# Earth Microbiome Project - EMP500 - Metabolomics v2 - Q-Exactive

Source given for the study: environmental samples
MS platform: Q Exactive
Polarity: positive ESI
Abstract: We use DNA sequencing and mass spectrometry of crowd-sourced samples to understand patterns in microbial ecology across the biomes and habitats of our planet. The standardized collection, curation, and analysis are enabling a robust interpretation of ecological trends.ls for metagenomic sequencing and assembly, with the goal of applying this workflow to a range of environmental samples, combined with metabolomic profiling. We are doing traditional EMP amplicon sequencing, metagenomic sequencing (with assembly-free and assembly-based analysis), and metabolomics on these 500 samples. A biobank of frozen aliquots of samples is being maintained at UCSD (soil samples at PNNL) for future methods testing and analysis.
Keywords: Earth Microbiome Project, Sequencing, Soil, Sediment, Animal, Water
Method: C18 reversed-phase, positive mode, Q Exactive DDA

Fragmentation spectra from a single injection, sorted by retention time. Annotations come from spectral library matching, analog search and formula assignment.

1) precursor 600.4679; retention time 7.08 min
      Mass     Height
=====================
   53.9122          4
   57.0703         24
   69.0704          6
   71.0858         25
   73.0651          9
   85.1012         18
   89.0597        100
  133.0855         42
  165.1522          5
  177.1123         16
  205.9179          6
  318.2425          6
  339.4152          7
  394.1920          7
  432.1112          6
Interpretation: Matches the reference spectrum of Polidocanol. Formula C30H62O10, ion [M+NH4]+, structure CCCCCCCCCCCCOCCOCCOCCOCCOCCOCCOCCOCCOCCO. Chain isomers are possible. Class: Organooxygen compounds.

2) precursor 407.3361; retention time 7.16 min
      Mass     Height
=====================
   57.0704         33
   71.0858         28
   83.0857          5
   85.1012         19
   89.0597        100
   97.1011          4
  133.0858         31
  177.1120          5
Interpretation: [M+H]+, C22H46O6, CCCCCCCCCCCCOCCOCCOCCOCCOCCO, Laureth-5 [level 2] The spectrum does not place double bonds or branches. (Organooxygen compounds)

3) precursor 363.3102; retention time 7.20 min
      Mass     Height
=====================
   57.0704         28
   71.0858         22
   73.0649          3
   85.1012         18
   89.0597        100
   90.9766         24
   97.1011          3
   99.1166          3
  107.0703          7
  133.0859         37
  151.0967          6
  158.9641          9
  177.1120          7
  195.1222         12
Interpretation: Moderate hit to 3,6,9,12-Tetraoxatetracosan-1-ol, CCCCCCCCCCCCOCCOCCOCCOCCO; C20H42O5 as [M+H]+. The formula is firmer than the structure. Chain isomers are possible.

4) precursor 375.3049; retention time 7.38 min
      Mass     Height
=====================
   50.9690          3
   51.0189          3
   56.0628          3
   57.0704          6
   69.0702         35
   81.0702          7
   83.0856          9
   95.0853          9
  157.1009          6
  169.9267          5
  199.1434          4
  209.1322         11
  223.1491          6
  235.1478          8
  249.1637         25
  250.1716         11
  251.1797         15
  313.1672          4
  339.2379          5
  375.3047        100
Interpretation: Composition C28H39+; not identified further. (p = 1.00)

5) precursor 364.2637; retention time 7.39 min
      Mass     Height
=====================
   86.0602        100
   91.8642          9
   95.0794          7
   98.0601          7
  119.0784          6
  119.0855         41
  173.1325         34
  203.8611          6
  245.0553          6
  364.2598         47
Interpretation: Composition C25H34NO+; not identified further. (p = 0.96)

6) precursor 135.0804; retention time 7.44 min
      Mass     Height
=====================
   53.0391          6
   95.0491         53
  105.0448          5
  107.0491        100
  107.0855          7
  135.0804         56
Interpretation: Composition C9H11O+; not identified further. Class: Phenol ethers. (p = 1.00)

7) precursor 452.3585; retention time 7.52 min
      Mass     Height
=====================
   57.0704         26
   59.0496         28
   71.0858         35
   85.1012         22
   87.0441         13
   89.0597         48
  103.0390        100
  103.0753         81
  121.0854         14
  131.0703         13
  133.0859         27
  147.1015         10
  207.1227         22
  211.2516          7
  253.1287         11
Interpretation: C23H50NO7+; most likely C23H46O7 as [M+NH4]+. No structure assigned. Class: Carboxylic acids and derivatives. (p = 0.98).
Structure candidates for C23H46O7 [M+NH4]+, most likely first: CCCCCCCCCCCCCOCCOCCOCCOCCOCC(=O)O 0.30 | CCCCCCCCCCCCCOC(=O)COCCOCCOCCOCCO 0.18 | not listed 0.52

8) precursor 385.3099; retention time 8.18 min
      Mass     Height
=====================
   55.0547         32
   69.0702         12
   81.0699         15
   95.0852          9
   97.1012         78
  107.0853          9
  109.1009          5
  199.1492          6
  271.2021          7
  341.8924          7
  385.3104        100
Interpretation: Composition C26H41O2+; not identified further. Class: Steroids and steroid derivatives. (p = 0.99)

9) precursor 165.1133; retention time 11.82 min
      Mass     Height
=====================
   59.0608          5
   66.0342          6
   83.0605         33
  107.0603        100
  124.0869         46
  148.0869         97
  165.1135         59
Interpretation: Composition C8H13N4+; not identified further. (p = 1.00)
